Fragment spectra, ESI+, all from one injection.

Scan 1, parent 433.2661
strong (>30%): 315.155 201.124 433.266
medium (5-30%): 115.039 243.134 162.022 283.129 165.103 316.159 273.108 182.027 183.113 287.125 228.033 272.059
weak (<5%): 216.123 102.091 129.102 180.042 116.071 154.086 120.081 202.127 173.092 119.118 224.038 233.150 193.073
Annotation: Likely formula C19H36N4O7 ([M+H]+, ion C19H37N4O7+). Class: Fatty Acyls. Estimated probability 0.96. tR 124 s.
Candidates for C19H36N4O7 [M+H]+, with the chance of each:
- COC(=O)CCC(=O)N(O)CCCCCNC(=O)CCC(=O)N(O)CCCCCN (0.30)
- not listed (0.70)
Assigned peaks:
- 102.091 C5H12NO+
- 115.039 C5H7O3+
- 129.102 C6H13N2O+
- 165.103 C9H13N2O+
- 183.113 C9H15N2O2+
- 201.124 C9H17N2O3+
- 216.123 C10H18NO4+
- 243.134 C11H19N2O4+
- 273.108 C11H17N2O6+
- 315.155 C14H23N2O6+
- 433.266 C19H37N4O7+ (precursor)

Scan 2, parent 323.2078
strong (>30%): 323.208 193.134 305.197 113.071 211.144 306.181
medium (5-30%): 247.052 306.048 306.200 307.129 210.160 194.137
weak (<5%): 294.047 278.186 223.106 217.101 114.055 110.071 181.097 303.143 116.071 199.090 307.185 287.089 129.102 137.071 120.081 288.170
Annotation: Likely formula C16H26N4O3 ([M+H]+, ion C16H27N4O3+). Estimated probability 0.82. tR 128 s.
Candidates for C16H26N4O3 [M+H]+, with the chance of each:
- 2,6-bis[(3R)-3-isocyanobutanamido]hexan-1-ol, [C-]#[N+]C(C)CC(=O)NCCCCC(CO)NC(=O)CC(C)[N+]#[C-] (0.06)
- CC(C#N)CC(=O)NCCCCC(CO)NC(=O)CC(C)C#N (0.06)
- not listed (0.88)
Assigned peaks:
- 113.071 C5H9N2O+
- 193.134 C11H17N2O+
- 210.160 C11H20N3O+
- 211.144 C11H19N2O2+
- 305.197 C16H25N4O2+ loss of H2O
- 306.181 C16H24N3O3+ loss of NH3
- 323.208 C16H27N4O3+ (precursor)

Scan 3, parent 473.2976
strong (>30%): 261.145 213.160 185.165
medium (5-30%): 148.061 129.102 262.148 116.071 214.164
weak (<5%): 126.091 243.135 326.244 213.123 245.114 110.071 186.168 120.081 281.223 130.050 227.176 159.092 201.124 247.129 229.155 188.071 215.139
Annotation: Likely formula C22H40N4O7 ([M+H]+, ion C22H41N4O7+). Estimated probability 0.97. tR 139 s.
Assigned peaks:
- 110.071 C5H8N3+
- 116.071 C5H10NO2+
- 126.091 C7H12NO+
- 129.102 C6H13N2O+
- 148.061 C5H10NO4+
- 185.165 C10H21N2O+
- 213.123 C10H17N2O3+
- 213.160 C11H21N2O2+
- 243.135 C11H19N2O4+
- 245.114 C10H17N2O5+
- 261.145 C11H21N2O5+
- 326.244 C17H32N3O3+

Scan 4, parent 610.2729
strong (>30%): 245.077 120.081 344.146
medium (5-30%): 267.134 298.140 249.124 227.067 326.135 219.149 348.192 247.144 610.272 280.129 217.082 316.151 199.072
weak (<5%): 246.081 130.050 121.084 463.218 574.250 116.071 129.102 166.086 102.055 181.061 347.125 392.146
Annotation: Likely formula C27H39N5O11 ([M+H]+, ion C27H40N5O11+). Class: Polypeptides. Estimated probability 1.00. tR 141 s.
Assigned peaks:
- 120.081 C8H10N+
- 130.050 C5H8NO3+
- 199.072 C8H11N2O4+
- 217.082 C8H13N2O5+
- 219.149 C13H19N2O+
- 227.067 C9H11N2O5+
- 245.077 C9H13N2O6+
- 247.144 C14H19N2O2+
- 249.124 C13H17N2O3+
- 267.134 C13H19N2O4+
- 280.129 C13H18N3O4+
- 298.140 C13H20N3O5+
- 316.151 C13H22N3O6+
- 326.135 C14H20N3O6+
- 344.146 C14H22N3O7+
- 348.192 C18H26N3O4+
- 610.272 C27H40N5O11+ (precursor)

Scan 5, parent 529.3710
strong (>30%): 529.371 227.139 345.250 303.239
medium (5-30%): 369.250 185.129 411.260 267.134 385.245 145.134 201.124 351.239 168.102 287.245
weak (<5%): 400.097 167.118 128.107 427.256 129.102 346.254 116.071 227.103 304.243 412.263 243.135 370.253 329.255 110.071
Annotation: Likely formula C25H48N6O6 ([M+H]+, ion C25H49N6O6+). Estimated probability 0.99. tR 120 s.
Candidates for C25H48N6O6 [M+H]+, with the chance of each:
- CC(=O)NCCCCCNC(=O)CCC(=O)NCCCCCNC(=O)CCC(=O)N(O)CCCCCN (in silico) (0.05)
- CC(=O)NCCCCCNC(=O)CCC(=O)N(O)CCCCCNC(=O)CCC(=O)NCCCCCN (in silico) (0.04)
- CC(=O)NCCCCCNC(=O)CCC(=O)NCCCCCNC(=O)CCC(=O)NCCCCCNO (0.03)
- not listed (0.88)
Assigned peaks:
- 110.071 C5H8N3+
- 116.071 C5H10NO2+
- 128.107 C7H14NO+
- 129.102 C6H13N2O+
- 145.134 C7H17N2O+
- 167.118 C9H15N2O+
- 168.102 C9H14NO2+
- 185.129 C9H17N2O2+
- 201.124 C9H17N2O3+
- 227.139 C11H19N2O3+
- 267.134 C13H19N2O4+
- 287.245 C14H31N4O2+
- 303.239 C14H31N4O3+
- 329.255 C16H33N4O3+
- 345.250 C16H33N4O4+
- 351.239 C18H31N4O3+
- 369.250 C18H33N4O4+
- 385.245 C18H33N4O5+
- 411.260 C20H35N4O5+
- 427.256 C20H35N4O6+
- 529.371 C25H49N6O6+ (precursor)

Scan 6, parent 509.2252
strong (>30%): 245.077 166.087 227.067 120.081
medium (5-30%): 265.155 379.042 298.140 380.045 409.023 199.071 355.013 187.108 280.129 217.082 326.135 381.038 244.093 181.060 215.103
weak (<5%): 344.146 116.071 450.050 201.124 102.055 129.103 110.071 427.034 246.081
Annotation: Likely formula C23H32N4O9 ([M+H]+, ion C23H33N4O9+). Class: Polypeptides. Estimated probability 0.97. tR 151 s.
Candidates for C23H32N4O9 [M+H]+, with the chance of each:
- CC(C)C(NC(=O)C(CC(=O)O)NC(=O)C(N)CCC(=O)O)C(=O)NC(Cc1ccccc1)C(=O)O (in silico) (0.15)
- not listed (0.85)
Assigned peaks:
- 102.055 C4H8NO2+
- 116.071 C5H10NO2+
- 120.081 C8H10N+
- 129.103 C6H13N2O+
- 166.087 C9H12NO2+
- 181.060 C8H9N2O3+
- 187.108 C8H15N2O3+
- 199.071 C8H11N2O4+
- 201.124 C9H17N2O3+
- 215.103 C9H15N2O4+
- 217.082 C8H13N2O5+
- 227.067 C9H11N2O5+
- 244.093 C9H14N3O5+
- 245.077 C9H13N2O6+
- 265.155 C14H21N2O3+
- 280.129 C13H18N3O4+
- 298.140 C13H20N3O5+
- 326.135 C14H20N3O6+
- 344.146 C14H22N3O7+

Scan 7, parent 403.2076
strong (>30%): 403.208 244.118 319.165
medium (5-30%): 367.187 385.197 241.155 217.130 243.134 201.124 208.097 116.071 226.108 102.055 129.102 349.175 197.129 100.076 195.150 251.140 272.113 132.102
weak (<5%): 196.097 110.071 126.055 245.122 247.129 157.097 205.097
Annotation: Likely formula C18H30N2O8 ([M+H]+, ion C18H31N2O8+). Class: Carboxylic acids and derivatives. Estimated probability 0.89. tR 132 s.
Assigned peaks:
- 100.076 C5H10NO+
- 102.055 C4H8NO2+
- 116.071 C5H10NO2+
- 126.055 C6H8NO2+
- 129.102 C6H13N2O+
- 132.102 C6H14NO2+
- 157.097 C7H13N2O2+
- 195.150 C11H19N2O+
- 196.097 C10H14NO3+
- 197.129 C10H17N2O2+
- 201.124 C9H17N2O3+
- 205.097 C11H13N2O2+
- 208.097 C11H14NO3+
- 226.108 C11H16NO4+
- 241.155 C12H21N2O3+
- 243.134 C11H19N2O4+
- 244.118 C11H18NO5+
- 247.129 C10H19N2O5+
- 251.140 C13H19N2O3+
- 272.113 C12H18NO6+
- 319.165 C17H23N2O4+ loss of CH8O4
- 349.175 C18H25N2O5+ loss of 3 H2O
- 367.187 C18H27N2O6+ loss of 2 H2O
- 385.197 C18H29N2O7+ loss of H2O
- 403.208 C18H31N2O8+ (precursor)

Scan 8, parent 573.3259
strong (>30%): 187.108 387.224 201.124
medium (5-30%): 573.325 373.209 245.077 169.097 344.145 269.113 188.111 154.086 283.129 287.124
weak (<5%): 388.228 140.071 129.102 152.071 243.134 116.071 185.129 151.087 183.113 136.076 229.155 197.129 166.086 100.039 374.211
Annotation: Level 3: C25H44N6O9 | [M+H]+ | 1,11,21-trihydroxy-1,6,11,16,21,26-hexazacyclohentriacontane-2,5,12,15,22,25-hexone or isomer | N1(O)CCCCNC(=O)CCC(=O)N(O)CCCCNC(=O)CCC(=O)N(O)CCCCCNC(=O)CCC1=O. Belongs to Phenylpropanoids and polyketides / Macrolactams. tR 150 s.
Assigned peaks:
- 100.039 C4H6NO2+
- 140.071 C7H10NO2+
- 151.087 C8H11N2O+
- 152.071 C8H10NO2+
- 154.086 C8H12NO2+
- 166.086 C9H12NO2+
- 169.097 C8H13N2O2+
- 183.113 C9H15N2O2+
- 187.108 C8H15N2O3+
- 201.124 C9H17N2O3+
- 269.113 C12H17N2O5+
- 283.129 C13H19N2O5+
- 287.124 C12H19N2O6+
- 373.209 C16H29N4O6+
- 387.224 C17H31N4O6+
- 573.325 C25H45N6O9+ (precursor)

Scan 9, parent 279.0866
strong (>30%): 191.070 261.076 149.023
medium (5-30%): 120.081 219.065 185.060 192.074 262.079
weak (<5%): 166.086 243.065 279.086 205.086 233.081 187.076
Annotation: Level 4: C14H15O6+. tR 153 s.
Assigned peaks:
- 149.023 C8H5O3+
- 185.060 C12H9O2+ loss of C2H6O4
- 191.070 C11H11O3+ loss of C3H4O3
- 219.065 C12H11O4+ loss of C2H4O2
- 261.076 C14H13O5+ loss of H2O
- 279.086 C14H15O6+ (precursor)

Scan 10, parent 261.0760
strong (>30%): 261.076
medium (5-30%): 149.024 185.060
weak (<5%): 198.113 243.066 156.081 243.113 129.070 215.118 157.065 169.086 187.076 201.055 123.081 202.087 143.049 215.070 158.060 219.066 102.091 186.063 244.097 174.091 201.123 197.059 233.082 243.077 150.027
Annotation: Ion formula C14H13O5+; adduct and structure open. Estimated probability 0.99. tR 153 s.
Assigned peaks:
- 129.070 C10H9+
- 143.049 C10H7O+
- 149.024 C8H5O3+
- 157.065 C11H9O+
- 185.060 C12H9O2+ loss of C2H4O3
- 187.076 C12H11O2+ loss of C2H2O3
- 201.055 C12H9O3+ loss of C2H4O2
- 243.066 C14H11O4+ loss of H2O
- 261.076 C14H13O5+ (precursor)

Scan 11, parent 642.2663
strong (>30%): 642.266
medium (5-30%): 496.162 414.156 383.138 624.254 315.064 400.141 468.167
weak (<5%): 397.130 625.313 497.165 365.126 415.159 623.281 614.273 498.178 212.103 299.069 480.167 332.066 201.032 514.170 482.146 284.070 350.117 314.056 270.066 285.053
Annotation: Precursor ion composition C34H37FN7O3S+; no structure assigned. tR 125 s.
Assigned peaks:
- 212.103 C9H14N3O3+
- 284.070 C12H7FN7O+
- 299.069 C13H8FN6O2+
- 332.066 C19H11FN3S+
- 350.117 C17H13FN7O+
- 365.126 C14H19N7O3S+•
- 383.138 C22H17N5O2+•
- 397.130 C23H17N4O3+
- 400.141 C22H18N5O3+
- 414.156 C23H20N5O3+
- 498.178 C30H27FN2O2S+•
- 614.273 C33H37FN7O2S+ loss of CO
- 624.254 C34H35FN7O2S+ loss of H2O
- 642.266 C34H37FN7O3S+ (precursor)

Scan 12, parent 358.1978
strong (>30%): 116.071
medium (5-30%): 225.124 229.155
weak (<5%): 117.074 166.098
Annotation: Likely formula C16H27N3O6 ([M+H]+, ion C16H28N3O6+). Class: Carboxylic acids and derivatives. Estimated probability 0.98. tR 154 s.
Candidates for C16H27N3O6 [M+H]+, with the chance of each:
- Glu-Ile-Pro, CCC(C)C(NC(=O)C(N)CCC(=O)O)C(=O)N1CCCC1C(=O)O (0.05)
- Glu-Leu-Pro, CC(C)CC(NC(=O)C(N)CCC(=O)O)C(=O)N1CCCC1C(=O)O (0.05)
- not listed (0.90)
Assigned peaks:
- 116.071 C5H10NO2+
- 225.124 C11H17N2O3+
- 229.155 C11H21N2O3+

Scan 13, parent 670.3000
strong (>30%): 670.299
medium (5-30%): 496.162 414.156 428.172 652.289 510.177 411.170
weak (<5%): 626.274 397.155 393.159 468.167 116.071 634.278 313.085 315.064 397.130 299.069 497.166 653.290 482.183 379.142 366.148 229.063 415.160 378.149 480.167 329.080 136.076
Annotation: Formula C32H40FN7O8 ([M+H]+), rings plus double bonds: 16. No structure assigned. tR 150 s.
Assigned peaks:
- 116.071 C5H10NO2+
- 136.076 C8H10NO+
- 229.063 C10H6FN6+
- 299.069 C13H8FN6O2+
- 313.085 C14H10FN6O2+
- 315.064 C13H8FN6O3+
- 329.080 C14H10FN6O3+
- 378.149 C19H17FN7O+
- 379.142 C17H20FN4O5+
- 397.155 C25H21N2O3+
- 411.170 C26H23N2O3+
- 468.167 C23H23FN5O5+
- 496.162 C24H23FN5O6+
- 510.177 C25H25FN5O6+
- 626.274 C30H37FN7O7+ loss of C2H4O
- 634.278 C32H37FN7O6+ loss of 2 H2O
- 652.289 C32H39FN7O7+ loss of H2O
- 670.299 C32H41FN7O8+ (precursor)

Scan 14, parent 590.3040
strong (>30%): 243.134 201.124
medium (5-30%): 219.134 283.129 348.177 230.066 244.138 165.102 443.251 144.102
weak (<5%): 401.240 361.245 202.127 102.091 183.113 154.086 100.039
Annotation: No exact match. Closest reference: MFO-1, CC(=O)N(O)CCCCCNC(=O)CCC(=O)N(O)CCCCCNC(=O)CCC(=O)N(O)CCCCC(=O)O ([M+H]+ 576.3239), shifted by +13.9793 (+O -H2). (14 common, 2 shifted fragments) That gives C25H43N5O11 ([M+H]+). The link is tentative. tR 151 s.
Assigned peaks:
- 100.039 C4H6NO2+
- 102.091 C5H12NO+
- 144.102 C7H14NO2+
- 154.086 C8H12NO2+
- 165.102 C9H13N2O+
- 183.113 C9H15N2O2+
- 201.124 C9H17N2O3+
- 230.066 C9H12NO6+
- 243.134 C11H19N2O4+
- 283.129 C13H19N2O5+
- 348.177 C14H26N3O7+
- 361.245 C16H33N4O5+
- 401.240 C18H33N4O6+
- 443.251 C20H35N4O7+

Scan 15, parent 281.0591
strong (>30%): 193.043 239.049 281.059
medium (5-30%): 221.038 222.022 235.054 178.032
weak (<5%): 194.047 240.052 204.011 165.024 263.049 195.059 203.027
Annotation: Likely formula C12H12N2O4S ([M+H]+, ion C12H13N2O4S+). Class: Carboxylic acids and derivatives. Estimated probability 1.00. tR 127 s.
Candidates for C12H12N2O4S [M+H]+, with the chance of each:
- CC(=O)NC(Cc1cc(O)c2ncsc2c1)C(=O)O (in silico) (0.16)
- CC(=O)NC(Cc1ccc(O)c2ncsc12)C(=O)O (in silico) (0.03)
- not listed (0.81)
Assigned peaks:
- 178.032 C9H8NOS+
- 193.043 C9H9N2OS+ loss of C3H4O3
- 221.038 C10H9N2O2S+ loss of C2H4O2
- 222.022 C10H8NO3S+ loss of C2H5NO
- 235.054 C11H11N2O2S+ loss of CH2O2
- 239.049 C10H11N2O3S+ loss of C2H2O
- 281.059 C12H13N2O4S+ (precursor)

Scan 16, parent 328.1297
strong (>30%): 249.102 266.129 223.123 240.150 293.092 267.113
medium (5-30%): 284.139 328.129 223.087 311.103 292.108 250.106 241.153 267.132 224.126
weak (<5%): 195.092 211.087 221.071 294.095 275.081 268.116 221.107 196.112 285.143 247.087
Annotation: Best ion formula, uncertain: C17H18N3O4+. Another ion of the same compound would help confirm this. Estimated probability 0.60. tR 150 s.
Assigned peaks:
- 195.092 C13H11N2+
- 211.087 C13H11N2O+
- 223.087 C14H11N2O+
- 223.123 C15H15N2+
- 240.150 C15H18N3+ loss of C2O4
- 249.102 C16H13N2O+ loss of CH5NO3
- 266.129 C16H16N3O+ loss of CH2O3
- 267.113 C16H15N2O2+ loss of CH3NO2
- 284.139 C16H18N3O2+ loss of CO2
- 292.108 C17H14N3O2+ loss of 2 H2O
- 293.092 C17H13N2O3+ loss of H2O + NH3
- 311.103 C17H15N2O4+ loss of NH3
- 328.129 C17H18N3O4+ (precursor)

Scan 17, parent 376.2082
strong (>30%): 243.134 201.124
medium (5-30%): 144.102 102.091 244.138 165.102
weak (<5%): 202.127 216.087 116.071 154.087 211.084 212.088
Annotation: Likely formula C16H29N3O7 ([M+H]+, ion C16H30N3O7+). Estimated probability 0.95. tR 141 s.
Candidates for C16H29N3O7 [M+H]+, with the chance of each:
- CC(=O)N(O)CCCCCNC(=O)CCC(=O)N(O)CCCCC(=O)O (in silico) (0.22)
- not listed (0.78)
Assigned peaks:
- 102.091 C5H12NO+
- 144.102 C7H14NO2+
- 165.102 C9H13N2O+
- 201.124 C9H17N2O3+
- 243.134 C11H19N2O4+

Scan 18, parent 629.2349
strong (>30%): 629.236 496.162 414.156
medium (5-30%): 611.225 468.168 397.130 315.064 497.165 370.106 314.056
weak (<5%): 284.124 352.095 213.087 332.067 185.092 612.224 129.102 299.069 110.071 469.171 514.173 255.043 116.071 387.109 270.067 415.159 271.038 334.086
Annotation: No confident match or formula. tR 135 s.

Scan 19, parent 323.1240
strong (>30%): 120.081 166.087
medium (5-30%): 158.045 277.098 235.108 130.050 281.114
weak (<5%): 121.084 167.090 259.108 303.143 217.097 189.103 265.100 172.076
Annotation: Likely formula C15H18N2O6 ([M+H]+, ion C15H19N2O6+). Class: Carboxylic acids and derivatives. Estimated probability 0.97. tR 148 s.
Candidates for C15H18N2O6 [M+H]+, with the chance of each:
- O=C(O)CCC(=O)NCC(=O)NC(Cc1ccccc1)C(=O)O (in silico) (0.21)
- not listed (0.79)
Assigned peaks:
- 120.081 C8H10N+
- 130.050 C5H8NO3+
- 158.045 C6H8NO4+
- 166.087 C9H12NO2+
- 235.108 C12H15N2O3+ loss of C3H4O3
- 259.108 C14H15N2O3+ loss of CH2O2 + H2O
- 281.114 C13H17N2O5+ loss of C2H2O

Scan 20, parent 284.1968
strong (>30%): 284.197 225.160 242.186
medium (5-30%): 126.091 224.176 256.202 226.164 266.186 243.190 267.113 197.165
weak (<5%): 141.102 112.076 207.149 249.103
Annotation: Likely formula C14H25N3O3 ([M+H]+, ion C14H26N3O3+). Estimated probability 0.72. tR 134 s.
Candidates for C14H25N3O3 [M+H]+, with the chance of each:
- CC(=O)NCCCCC1NC(=O)C(CC(C)C)NC1=O (in silico) (0.13)
- not listed (0.87)
Assigned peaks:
- 126.091 C7H12NO+
- 197.165 C11H21N2O+ loss of C3H5NO2
- 224.176 C12H22N3O+ loss of C2H4O2
- 225.160 C12H21N2O2+ loss of C2H5NO
- 242.186 C12H24N3O2+ loss of C2H2O
- 256.202 C13H26N3O2+ loss of CO
- 266.186 C14H24N3O2+ loss of H2O
- 284.197 C14H26N3O3+ (precursor)

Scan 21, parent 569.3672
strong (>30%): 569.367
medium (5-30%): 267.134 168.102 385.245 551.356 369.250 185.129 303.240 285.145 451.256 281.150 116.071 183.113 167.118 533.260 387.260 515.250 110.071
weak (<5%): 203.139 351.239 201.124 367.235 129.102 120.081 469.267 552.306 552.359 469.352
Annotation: Likely formula C27H48N6O7 ([M+H]+, ion C27H49N6O7+). Estimated probability 0.90. tR 156 s.
Assigned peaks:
- 110.071 C5H8N3+
- 116.071 C5H10NO2+
- 120.081 C8H10N+
- 129.102 C6H13N2O+
- 167.118 C9H15N2O+
- 168.102 C9H14NO2+
- 183.113 C9H15N2O2+
- 185.129 C9H17N2O2+
- 201.124 C9H17N2O3+
- 203.139 C9H19N2O3+
- 267.134 C13H19N2O4+
- 285.145 C13H21N2O5+
- 303.240 C14H31N4O3+
- 351.239 C18H31N4O3+
- 367.235 C18H31N4O4+
- 369.250 C18H33N4O4+
- 385.245 C18H33N4O5+
- 387.260 C18H35N4O5+
- 451.256 C22H35N4O6+
- 469.267 C22H37N4O7+
- 469.352 C25H47N3O5+•
- 551.356 C27H47N6O6+ loss of H2O
- 569.367 C27H49N6O7+ (precursor)

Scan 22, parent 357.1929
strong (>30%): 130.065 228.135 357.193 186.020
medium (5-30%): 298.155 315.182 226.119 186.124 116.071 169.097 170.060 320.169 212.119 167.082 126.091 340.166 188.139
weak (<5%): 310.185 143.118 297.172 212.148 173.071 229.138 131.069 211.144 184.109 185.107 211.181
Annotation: Likely formula C19H24N4O3 ([M+H]+, ion C19H25N4O3+). Estimated probability 0.90. tR 143 s.
Candidates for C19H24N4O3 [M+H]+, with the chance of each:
- CC(=O)NCCCCC1NC(=O)C(Cc2c[nH]c3ccccc23)NC1=O (in silico) (0.16)
- not listed (0.84)
Assigned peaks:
- 116.071 C5H10NO2+
- 126.091 C7H12NO+
- 130.065 C9H8N+
- 143.118 C7H15N2O+
- 167.082 C8H11N2O2+
- 169.097 C8H13N2O2+
- 170.060 C11H8NO+
- 173.071 C10H9N2O+
- 186.124 C8H16N3O2+
- 188.139 C8H18N3O2+
- 211.144 C11H19N2O2+
- 212.119 C13H14N3+
- 226.119 C10H16N3O3+
- 228.135 C10H18N3O3+
- 297.172 C17H21N4O+ loss of C2H4O2
- 298.155 C17H20N3O2+ loss of C2H5NO
- 315.182 C17H23N4O2+ loss of C2H2O
- 340.166 C19H22N3O3+ loss of NH3
- 357.193 C19H25N4O3+ (precursor)

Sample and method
Source: Streptomyces sp.
Mass spectrometer: Q Exactive
Sample metadata: time: 14 days; extract: methanol; material: culture extract; medium: ISP-2 agar; method: C18 reversed phase, positive mode DDA, Q Exactive
Title: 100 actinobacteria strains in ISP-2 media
Keywords: Streptomyces, Natural Products, Actinobacteria
